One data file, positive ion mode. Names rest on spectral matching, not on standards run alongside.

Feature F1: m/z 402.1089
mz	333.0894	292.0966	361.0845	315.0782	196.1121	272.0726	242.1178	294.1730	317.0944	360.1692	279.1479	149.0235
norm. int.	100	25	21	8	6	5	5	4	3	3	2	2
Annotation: No annotation. RT = 4.6 min

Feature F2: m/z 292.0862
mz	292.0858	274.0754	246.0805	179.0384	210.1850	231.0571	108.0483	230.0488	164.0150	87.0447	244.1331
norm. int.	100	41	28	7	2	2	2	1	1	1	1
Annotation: Ion C12H14N5O2S+, likely [M+H]+ of C12H13N5O2S; structure open. RT = 4.1 min.
Peak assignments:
  292.0858 C12H14N5O2S+ precursor
  274.0754 C12H12N5OS+ loss of H2O
  246.0805 C11H12N5S+ loss of CH2O2
  179.0384 C7H7N4S+ loss of C5H7NO2

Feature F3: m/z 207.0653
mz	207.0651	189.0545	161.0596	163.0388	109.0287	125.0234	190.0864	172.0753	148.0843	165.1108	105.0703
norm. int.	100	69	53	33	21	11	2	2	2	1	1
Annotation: Ion formula C11H11O4+; adduct and structure open. RT = 4.2 min.
Peak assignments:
  207.0651 C11H11O4+ precursor
  189.0545 C11H9O3+ loss of H2O
  163.0388 C9H7O3+ loss of C2H4O
  161.0596 C10H9O2+ loss of CH2O2
  125.0234 C6H5O3+ loss of C5H6O
  109.0287 C6H5O2+ loss of C5H6O2

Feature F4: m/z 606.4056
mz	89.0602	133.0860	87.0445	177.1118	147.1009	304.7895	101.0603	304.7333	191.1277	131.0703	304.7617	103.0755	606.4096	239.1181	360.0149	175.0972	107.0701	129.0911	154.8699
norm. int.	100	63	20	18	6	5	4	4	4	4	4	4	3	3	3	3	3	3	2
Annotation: Ion C27H60NO13+, likely [M+NH4]+ of C27H56O13; structure open. RT = 4.2 min.
Peak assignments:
  606.4096 C27H60NO13+ precursor
  177.1118 C8H17O4+
  147.1009 C7H15O3+
  133.0860 C6H13O3+
  101.0603 C5H9O2+
  89.0602 C4H9O2+
  87.0445 C4H7O2+

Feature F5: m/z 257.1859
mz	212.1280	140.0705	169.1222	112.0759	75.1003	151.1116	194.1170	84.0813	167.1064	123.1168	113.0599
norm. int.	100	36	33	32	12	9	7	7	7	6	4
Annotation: Ion C13H25N2O3+, likely [M+H]+ of C13H24N2O3; structure open. RT = 4.5 min.
Peak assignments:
  212.1280 C11H18NO3+ loss of C2H7N
  194.1170 C11H16NO2+ loss of C2H9NO
  169.1222 C10H17O2+ loss of C3H8N2O
  167.1064 C10H15O2+ loss of C3H10N2O
  151.1116 C10H15O+ loss of C3H10N2O2
  140.0705 C7H10NO2+ loss of C6H15NO
  123.1168 C9H15+ loss of C4H10N2O3
  113.0599 C6H9O2+ loss of C7H16N2O
  112.0759 C6H10NO+ loss of C7H15NO2
  84.0813 C5H10N+ loss of C8H15NO3

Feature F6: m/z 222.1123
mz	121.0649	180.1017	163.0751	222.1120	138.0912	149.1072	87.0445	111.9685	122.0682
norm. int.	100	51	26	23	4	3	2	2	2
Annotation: Ion formula C12H16NO3+; adduct and structure open. RT = 4.1 min.
Peak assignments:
  222.1120 C12H16NO3+ precursor
  180.1017 C10H14NO2+ loss of C2H2O
  163.0751 C10H11O2+ loss of C2H5NO
  121.0649 C8H9O+ loss of C4H7NO2

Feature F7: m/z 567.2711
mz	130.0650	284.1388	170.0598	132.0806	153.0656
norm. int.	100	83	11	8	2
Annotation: Ion formula C32H35N6O4+; adduct and structure open. RT = 4.0 min.
Peak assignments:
  284.1388 C16H18N3O2+
  170.0598 C11H8NO+
  132.0806 C9H10N+
  130.0650 C9H8N+

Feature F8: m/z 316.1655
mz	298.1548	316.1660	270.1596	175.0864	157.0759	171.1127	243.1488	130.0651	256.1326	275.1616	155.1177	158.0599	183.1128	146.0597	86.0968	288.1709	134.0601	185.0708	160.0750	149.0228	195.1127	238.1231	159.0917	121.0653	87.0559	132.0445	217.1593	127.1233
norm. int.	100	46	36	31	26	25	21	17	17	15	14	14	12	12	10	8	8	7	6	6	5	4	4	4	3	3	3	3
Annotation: C17H21N3O3, [M+H]+, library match (level 2). SMILES C1(CC(C)C)NC(=O)C2CC3(O)c4ccccc4NC3N2C1=O Isomers are not excluded. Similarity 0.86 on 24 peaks. RT = 4.4 min.
Peak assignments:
  316.1660 C17H22N3O3+ precursor
  298.1548 C17H20N3O2+ loss of H2O
  288.1709 C16H22N3O2+ loss of CO
  270.1596 C16H20N3O+ loss of CH2O2
  243.1488 C15H19N2O+ loss of C2H3NO2
  195.1127 C10H15N2O2+ loss of C7H7NO
  185.0708 C11H9N2O+ loss of C6H13NO2
  183.1128 C9H15N2O2+ loss of C8H7NO
  175.0864 C10H11N2O+ loss of C7H11NO2
  171.1127 C8H15N2O2+ loss of C9H7NO
  159.0917 C10H11N2+ loss of C7H11NO3
  158.0599 C10H8NO+ loss of C7H14N2O2
  157.0759 C10H9N2+ loss of C7H13NO3
  155.1177 C8H15N2O+ loss of C9H7NO2
  146.0597 C9H8NO+ loss of C8H14N2O2
  134.0601 C8H8NO+ loss of C9H14N2O2
  132.0445 C8H6NO+ loss of C9H16N2O2
  130.0651 C9H8N+ loss of C8H14N2O3
  127.1233 C7H15N2+ loss of C10H7NO3
  86.0968 C5H12N+

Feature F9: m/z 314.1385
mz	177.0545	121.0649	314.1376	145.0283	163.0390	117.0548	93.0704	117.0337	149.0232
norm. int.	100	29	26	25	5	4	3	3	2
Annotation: Putatively feruloyltyramine (C18H19NO4, [M+H]+): c1cc(O)c(OC)cc1C=CC(=O)NCCc1ccc(O)cc1. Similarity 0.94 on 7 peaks. RT = 4.7 min.
Peak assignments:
  314.1376 C18H20NO4+ precursor
  177.0545 C10H9O3+ feruloyl acylium
  145.0283 C9H5O2+ loss of C9H15NO2
  121.0649 C8H9O+ from *CCc1ccc(O)cc1
  117.0337 C8H5O+ loss of C10H15NO3
  93.0704 C7H9+

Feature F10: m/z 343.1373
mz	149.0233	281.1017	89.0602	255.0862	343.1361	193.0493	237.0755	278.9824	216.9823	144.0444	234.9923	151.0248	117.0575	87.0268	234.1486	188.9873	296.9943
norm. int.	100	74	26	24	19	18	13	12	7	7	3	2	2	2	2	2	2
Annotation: Ion C16H23O8+, likely [M+H]+ of C16H22O8; structure open. RT = 4.1 min.
Peak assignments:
  343.1361 C16H23O8+ precursor
  281.1017 C14H17O6+ loss of C2H6O2
  255.0862 C12H15O6+ loss of C4H8O2
  237.0755 C12H13O5+ loss of C4H10O3
  193.0493 C10H9O4+ loss of C6H14O4
  149.0233 C8H5O3+ loss of C8H18O5
  89.0602 C4H9O2+
Candidates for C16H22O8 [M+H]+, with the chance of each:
  bis[2-(2-hydroxyethoxy)ethyl] benzene-1,3-dicarboxylate, O=C(OCCOCCO)c1cccc(C(=O)OCCOCCO)c1 (11%)
  bis[2-(2-hydroxyethoxy)ethyl] benzene-1,4-dicarboxylate, O=C(OCCOCCO)c1ccc(C(=O)OCCOCCO)cc1 (10%)
  not listed (79%)

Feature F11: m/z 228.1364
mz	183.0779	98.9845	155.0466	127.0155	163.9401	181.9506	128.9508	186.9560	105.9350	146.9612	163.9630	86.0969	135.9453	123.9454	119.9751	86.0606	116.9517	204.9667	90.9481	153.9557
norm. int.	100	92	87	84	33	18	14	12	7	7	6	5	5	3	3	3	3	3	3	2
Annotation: Ion C8H23NO4P+, likely [M+NH4]+ of C8H19O4P; structure open. RT = 4.2 min.
Peak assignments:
  183.0779 C6H16O4P+ loss of C2H7N
  155.0466 C4H12O4P+ loss of C4H11N
  127.0155 C2H8O4P+ loss of C6H15N
  98.9845 H4O4P+ loss of C8H19N
Candidates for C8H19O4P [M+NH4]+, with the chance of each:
  butyl diethyl phosphate, CCCCOP(=O)(OCC)OCC (40%)
  diethyl 2-methylpropyl phosphate, CCOP(=O)(OCC)OCC(C)C (3%)
  not listed (57%)

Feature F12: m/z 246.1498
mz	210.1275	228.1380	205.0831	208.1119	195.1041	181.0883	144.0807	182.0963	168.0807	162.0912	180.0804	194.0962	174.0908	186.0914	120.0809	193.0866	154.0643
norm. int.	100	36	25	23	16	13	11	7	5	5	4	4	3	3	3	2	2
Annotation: Tentative composition C15H20NO2+. RT = 4.7 min.
Peak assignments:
  228.1380 C15H18NO+ loss of H2O
  210.1275 C15H16N+ loss of 2 H2O
  195.1041 C14H13N+•
  182.0963 C13H12N+ loss of C2H8O2
  181.0883 C13H11N+•
  180.0804 C13H10N+ loss of C2H10O2
  168.0807 C12H10N+ loss of C3H10O2
  162.0912 C10H12NO+ loss of C5H8O
  144.0807 C10H10N+ loss of C5H10O2

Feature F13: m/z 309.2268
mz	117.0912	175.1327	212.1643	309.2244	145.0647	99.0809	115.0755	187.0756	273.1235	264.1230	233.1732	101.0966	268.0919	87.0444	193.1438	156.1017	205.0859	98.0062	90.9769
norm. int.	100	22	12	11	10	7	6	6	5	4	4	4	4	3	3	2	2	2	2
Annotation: Ion C15H33O6+, likely [M+H]+ of C15H32O6; structure open. Likely class: Organooxygen compounds. RT = 4.2 min.
Peak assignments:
  309.2244 C15H33O6+ precursor
  175.1327 C9H19O3+ loss of C6H14O3
  117.0912 C6H13O2+ loss of C9H20O4
  115.0755 C6H11O2+ loss of C9H22O4
  99.0809 C6H11O+
Candidates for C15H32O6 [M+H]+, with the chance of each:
  PPG (5), CC(O)COC(C)COC(C)COC(C)COC(C)CO (19%)
  OCCCOCCCOCCCOCCCOCCCO (10%)
  CC(O)COCC(C)OC(C)COCC(C)OC(C)CO (8%)
  CC(O)COC(C)COCC(C)OCC(C)OCC(C)O (5%)
  CC(O)COCC(C)OCC(C)OCC(C)OCC(C)O (in silico) (3%)
  not listed (55%)

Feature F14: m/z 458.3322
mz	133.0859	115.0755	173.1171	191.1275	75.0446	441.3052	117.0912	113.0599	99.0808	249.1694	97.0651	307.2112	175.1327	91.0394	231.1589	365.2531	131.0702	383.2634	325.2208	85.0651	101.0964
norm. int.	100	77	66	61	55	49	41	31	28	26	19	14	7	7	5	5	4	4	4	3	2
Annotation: Ion C21H48NO9+, likely [M+NH4]+ of C21H44O9; structure open. RT = 4.3 min.
Peak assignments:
  441.3052 C21H45O9+ loss of NH3
  383.2634 C18H39O8+ loss of C3H9NO
  365.2531 C18H37O7+ loss of C3H11NO2
  249.1694 C12H25O5+
  231.1589 C12H23O4+
  191.1275 C9H19O4+
  175.1327 C9H19O3+
  173.1171 C9H17O3+
  133.0859 C6H13O3+
  131.0702 C6H11O3+
  117.0912 C6H13O2+
  115.0755 C6H11O2+
  113.0599 C6H9O2+
  99.0808 C6H11O+
  97.0651 C6H9O+
  91.0394 C3H7O3+
  75.0446 C3H7O2+

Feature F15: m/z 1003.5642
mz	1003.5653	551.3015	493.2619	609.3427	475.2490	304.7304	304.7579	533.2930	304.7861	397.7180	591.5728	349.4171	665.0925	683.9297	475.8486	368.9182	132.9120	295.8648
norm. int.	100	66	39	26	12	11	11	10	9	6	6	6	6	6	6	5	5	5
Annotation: Not annotated. RT = 4.7 min

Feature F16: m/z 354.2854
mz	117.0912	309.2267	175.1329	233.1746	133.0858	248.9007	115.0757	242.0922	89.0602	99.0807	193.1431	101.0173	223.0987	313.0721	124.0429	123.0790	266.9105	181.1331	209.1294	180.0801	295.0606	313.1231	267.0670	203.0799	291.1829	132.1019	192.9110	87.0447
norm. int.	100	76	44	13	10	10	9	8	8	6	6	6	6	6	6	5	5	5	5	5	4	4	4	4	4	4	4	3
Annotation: Ion C17H40NO6+, likely [M+NH4]+ of C17H36O6; structure open. RT = 4.3 min.
Peak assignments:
  309.2267 C15H33O6+ loss of C2H7N
  193.1431 C9H21O4+ loss of C8H19NO2
  175.1329 C9H19O3+ loss of C8H21NO3
  133.0858 C6H13O3+
  117.0912 C6H13O2+
  115.0757 C6H11O2+
  99.0807 C6H11O+
  89.0602 C4H9O2+
Candidates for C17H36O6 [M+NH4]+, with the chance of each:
  CCOCC(C)OCC(C)OCC(C)OCC(C)OCC(C)O (43%)
  CCOC(C)COC(C)COC(C)COC(C)COC(C)CO (11%)
  CCOCCCOCCCOCCCOCCCOCCCO (in silico) (3%)
  not listed (43%)

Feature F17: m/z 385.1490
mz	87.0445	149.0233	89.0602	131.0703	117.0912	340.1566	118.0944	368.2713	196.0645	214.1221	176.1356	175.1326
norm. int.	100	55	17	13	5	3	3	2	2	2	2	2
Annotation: Ion C18H25O9+, likely [M+H]+ of C18H24O9; structure open. Likely class: Benzene and substituted derivatives. RT = 4.7 min.
Peak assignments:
  149.0233 C8H5O3+
  131.0703 C6H11O3+
  117.0912 C6H13O2+
  89.0602 C4H9O2+
  87.0445 C4H7O2+
Candidates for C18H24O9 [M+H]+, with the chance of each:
  CC(=O)OCCOCCOCCOCCOC(=O)c1ccccc1C(=O)O (in silico) (8%)
  CC(=O)OCCOCCOC(=O)c1ccccc1C(=O)OCCOCCO (in silico) (8%)
  not listed (84%)

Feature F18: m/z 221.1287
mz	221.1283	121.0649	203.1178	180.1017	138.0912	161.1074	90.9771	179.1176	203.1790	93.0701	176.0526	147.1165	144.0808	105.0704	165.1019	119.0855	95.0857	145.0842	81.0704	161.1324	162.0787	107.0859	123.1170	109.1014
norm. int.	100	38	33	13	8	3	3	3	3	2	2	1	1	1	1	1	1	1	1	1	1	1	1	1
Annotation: Ion formula C12H17N2O2+; adduct and structure open. RT = 4.4 min.
Peak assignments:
  221.1283 C12H17N2O2+ precursor
  203.1178 C12H15N2O+ loss of H2O
  180.1017 C10H14NO2+ loss of C2H3N
  179.1176 C10H15N2O+ loss of C2H2O
  161.1074 C10H13N2+ loss of C2H4O2
  138.0912 C8H12NO+ loss of C4H5NO
  121.0649 C8H9O+ loss of C4H8N2O
  93.0701 C7H9+ loss of C5H8N2O2

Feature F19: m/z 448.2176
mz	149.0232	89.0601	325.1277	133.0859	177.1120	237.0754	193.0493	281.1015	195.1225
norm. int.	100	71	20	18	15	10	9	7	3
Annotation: Ion C20H34NO10+, likely [M+NH4]+ of C20H30O10; structure open. RT = 4.1 min.
Peak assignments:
  237.0754 C12H13O5+
  193.0493 C10H9O4+
  177.1120 C8H17O4+
  149.0232 C8H5O3+
  133.0859 C6H13O3+
  89.0601 C4H9O2+
Candidates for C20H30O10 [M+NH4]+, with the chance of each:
  O=C(OCCOCCOCCO)c1ccccc1C(=O)OCCOCCOCCO (43%)
  O=C(OCCOCCOCCO)c1ccc(C(=O)OCCOCCOCCO)cc1 (6%)
  O=C(OCCOCCO)c1ccccc1C(=O)OCCOCCOCCOCCO (in silico) (5%)
  not listed (46%)

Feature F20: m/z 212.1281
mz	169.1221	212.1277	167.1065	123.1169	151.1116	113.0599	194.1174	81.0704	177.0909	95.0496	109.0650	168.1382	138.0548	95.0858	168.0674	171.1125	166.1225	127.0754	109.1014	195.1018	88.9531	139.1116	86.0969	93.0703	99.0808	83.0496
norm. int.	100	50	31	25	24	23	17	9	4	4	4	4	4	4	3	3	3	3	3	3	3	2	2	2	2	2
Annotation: Ion formula C11H18NO3+; adduct and structure open. RT = 4.5 min.
Peak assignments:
  212.1277 C11H18NO3+ precursor
  194.1174 C11H16NO2+ loss of H2O
  177.0909 C11H13O2+ loss of H2O + NH3
  169.1221 C10H17O2+ loss of HNCO
  167.1065 C10H15O2+ loss of CH3NO
  151.1116 C10H15O+ loss of CH3NO2
  123.1169 C9H15+ loss of C2H3NO3
  113.0599 C6H9O2+ loss of C5H9NO
  109.0650 C7H9O+ loss of C4H9NO2
  95.0496 C6H7O+ loss of C5H11NO2
  81.0704 C6H9+ loss of C5H9NO3

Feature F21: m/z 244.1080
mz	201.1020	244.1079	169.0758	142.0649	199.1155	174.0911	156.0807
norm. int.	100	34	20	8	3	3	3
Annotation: Ion C13H14N3O2+, likely [M+H]+ of C13H13N3O2; structure open. RT = 4.0 min.
Peak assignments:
  244.1079 C13H14N3O2+ precursor
  201.1020 C12H13N2O+ loss of HNCO
  169.0758 C11H9N2+ loss of C2H5NO2
  142.0649 C10H8N+ loss of C3H6N2O2
Candidates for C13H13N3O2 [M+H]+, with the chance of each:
  COC1=CNC(=O)NC1c1c[nH]c2ccccc12 (in silico) (8%)
  2-amino-5-[(1R)-1-(1H-indol-3-yl)ethyl]-1,3-oxazol-4-ol, CC(c1oc(N)nc1O)c1c[nH]c2ccccc12 (4%)
  not listed (88%)

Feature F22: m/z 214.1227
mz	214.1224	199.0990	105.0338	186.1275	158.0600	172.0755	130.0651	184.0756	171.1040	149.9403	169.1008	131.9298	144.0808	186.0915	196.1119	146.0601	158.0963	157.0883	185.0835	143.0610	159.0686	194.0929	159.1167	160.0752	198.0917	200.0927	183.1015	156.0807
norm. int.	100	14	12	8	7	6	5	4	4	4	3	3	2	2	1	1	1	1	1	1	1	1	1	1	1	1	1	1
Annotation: Formula only (level 4): ion C14H16NO+; adduct uncertain. RT = 4.6 min.
Peak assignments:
  214.1224 C14H16NO+ precursor
  199.0990 C13H13NO+•
  198.0917 C13H12NO+ loss of CH4
  196.1119 C14H14N+ loss of H2O
  186.1275 C13H16N+ loss of CO
  186.0915 C12H12NO+ loss of C2H4
  184.0756 C12H10NO+ loss of C2H6
  172.0755 C11H10NO+ loss of C3H6
  171.1040 C12H13N+•
  169.1008 C13H13+ loss of CH3NO
  160.0752 C10H10NO+ loss of C4H6
  159.1167 C12H15+ loss of C2HNO
  158.0963 C11H12N+ loss of C3H4O
  158.0600 C10H8NO+ loss of C4H8
  156.0807 C11H10N+ loss of C3H6O
  146.0601 C9H8NO+ loss of C5H8
  144.0808 C10H10N+ loss of C4H6O
  130.0651 C9H8N+ loss of C5H8O
  105.0338 C7H5O+ loss of C7H11N

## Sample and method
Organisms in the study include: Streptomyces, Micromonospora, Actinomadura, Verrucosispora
MS platform: Q Exactive
Study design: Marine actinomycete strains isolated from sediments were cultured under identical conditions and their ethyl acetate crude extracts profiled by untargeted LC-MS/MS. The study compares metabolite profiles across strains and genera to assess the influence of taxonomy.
This injection: strain: PTE-023; extract: ethyl acetate; method: Q Exactive, C18, positive mode; material: bacterial culture crude extract; time: 7 days; medium: medium A1
Project: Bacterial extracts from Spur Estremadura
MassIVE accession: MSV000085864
